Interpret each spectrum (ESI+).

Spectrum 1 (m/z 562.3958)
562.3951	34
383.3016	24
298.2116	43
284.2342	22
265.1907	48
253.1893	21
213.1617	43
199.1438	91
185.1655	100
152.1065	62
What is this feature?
C30H52N5O5+; most likely C30H51N5O5 as [M+H]+. No structure assigned. Likely class: Carboxylic acids and derivatives. Estimated probability 0.92. RT = 255 s.
Peak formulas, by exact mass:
152.1065: C9H14NO+
185.1655: C10H21N2O+
199.1438: C10H19N2O2+
253.1893: C12H23N5O+•
265.1907: C15H25N2O2+
298.2116: C15H28N3O3+
383.3016: C20H39N4O3+
562.3951: precursor

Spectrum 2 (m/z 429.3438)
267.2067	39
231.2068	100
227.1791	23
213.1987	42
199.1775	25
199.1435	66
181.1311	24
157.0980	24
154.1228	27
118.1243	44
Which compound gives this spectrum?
C22H45N4O4+; most likely C22H44N4O4 as [M+H]+. No structure assigned. Estimated probability 0.94. RT = 235 s.
Peak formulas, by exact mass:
154.1228: C9H16NO+
157.0980: C7H13N2O2+
199.1435: C10H19N2O2+
227.1791: C17H23+
231.2068: C12H27N2O2+
267.2067: C15H27N2O2+

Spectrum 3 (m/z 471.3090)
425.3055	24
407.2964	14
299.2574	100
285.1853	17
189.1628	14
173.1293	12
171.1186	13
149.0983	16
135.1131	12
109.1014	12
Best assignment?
Composition C29H43O5+; not identified further. Estimated probability 0.91. RT = 334 s.
Peak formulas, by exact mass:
109.1014: C8H13+
189.1628: C14H21+
285.1853: C19H25O2+
299.2574: C18H35O3+
425.3055: C28H41O3+

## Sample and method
Source: Atta texana
Acquired on: maXis
Sample: material: ant trash material; setting: trash location TM; extract: dichloromethane-methanol (2:1); method: C18 reversed phase LC, maXis Q-TOF, ESI positive
Dataset: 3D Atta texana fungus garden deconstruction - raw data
